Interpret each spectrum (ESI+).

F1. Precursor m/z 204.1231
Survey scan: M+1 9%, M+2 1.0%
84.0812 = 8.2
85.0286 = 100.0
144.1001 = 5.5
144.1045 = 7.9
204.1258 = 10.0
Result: [M]+, C9H18NO4, CC(=O)OC(CC(=O)O)C[N+](C)(C)C, Acetylcarnitine [level 2]. Belongs to Lipids and lipid-like molecules > Fatty Acyls. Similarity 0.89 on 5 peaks. Eluted at 52 s. Energy setting: 15.
Peak assignments: m/z 84.0812 C5H10N+; m/z 85.0286 C4H5O2+ acylcarnitine marker; m/z 204.1258 C9H18NO4+ (precursor)

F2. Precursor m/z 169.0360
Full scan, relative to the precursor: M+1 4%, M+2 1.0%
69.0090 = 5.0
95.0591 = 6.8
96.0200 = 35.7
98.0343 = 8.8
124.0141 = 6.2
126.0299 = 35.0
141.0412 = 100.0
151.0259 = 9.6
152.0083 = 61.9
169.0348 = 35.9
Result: C5H4N4O3, seen as [M+H]+. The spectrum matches Uric acid, c1(=O)[nH]c(=O)[nH]c2[nH]c(=O)[nH]c12 (MSI level 2). Compound class: Organoheterocyclic compounds > Imidazopyrimidines. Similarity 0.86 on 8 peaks. Eluted at 53 s. Energy setting: 15.
Peak assignments: m/z 96.0200 C3H2N3O+; m/z 98.0343 C3H4N3O+; m/z 124.0141 C4H2N3O2+; m/z 126.0299 C4H4N3O2+; m/z 141.0412 C4H5N4O2+; m/z 151.0259 C5H3N4O2+; m/z 169.0348 C5H5N4O3+ (precursor)

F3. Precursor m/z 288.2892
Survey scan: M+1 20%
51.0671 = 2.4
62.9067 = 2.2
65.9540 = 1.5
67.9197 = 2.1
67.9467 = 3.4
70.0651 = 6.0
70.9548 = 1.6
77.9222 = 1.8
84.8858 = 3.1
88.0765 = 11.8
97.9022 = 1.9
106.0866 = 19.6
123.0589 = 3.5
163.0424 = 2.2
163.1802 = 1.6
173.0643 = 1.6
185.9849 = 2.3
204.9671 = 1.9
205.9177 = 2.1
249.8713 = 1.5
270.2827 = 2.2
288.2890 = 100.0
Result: Composition C17H38NO2+; not identified further. Eluted at 444 s. Energy setting: 15.
Peak assignments: m/z 70.0651 C4H8N+; m/z 88.0765 C4H10NO+; m/z 106.0866 C4H12NO2+; m/z 288.2890 C17H38NO2+ (precursor)
Ranked candidates for C17H34O2 [M+NH4]+: 0.28 FA 17:0, CCCCCCCCCCCCCCCCC(=O)O; 0.09 Methyl hexadecanoate, CCCCCCCCCCCCCCCC(=O)OC; 0.63 something else

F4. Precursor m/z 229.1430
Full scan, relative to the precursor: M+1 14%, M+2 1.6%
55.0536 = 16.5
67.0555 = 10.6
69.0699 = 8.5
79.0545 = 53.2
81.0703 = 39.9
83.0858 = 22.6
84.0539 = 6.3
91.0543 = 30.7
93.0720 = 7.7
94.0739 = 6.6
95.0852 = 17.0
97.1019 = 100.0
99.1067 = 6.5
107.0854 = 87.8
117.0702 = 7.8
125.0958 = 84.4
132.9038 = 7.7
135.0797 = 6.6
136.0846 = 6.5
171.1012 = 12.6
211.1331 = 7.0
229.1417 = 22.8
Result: Composition C12H21O4+; not identified further. Eluted at 374 s. Energy setting: 15.
Peak assignments: m/z 55.0536 C4H7+; m/z 67.0555 C5H7+; m/z 69.0699 C5H9+; m/z 79.0545 C6H7+; m/z 81.0703 C6H9+; m/z 83.0858 C6H11+; m/z 91.0543 C7H7+; m/z 95.0852 C7H11+; m/z 97.1019 C7H13+; m/z 107.0854 C8H11+; m/z 117.0702 C9H9+; m/z 125.0958 C8H13O+; m/z 135.0797 C9H11O+; m/z 171.1012 C9H15O3+; m/z 211.1331 C12H19O3+; m/z 229.1417 C12H21O4+ (precursor)

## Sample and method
Instrument: Waters SYNAPT G2-S
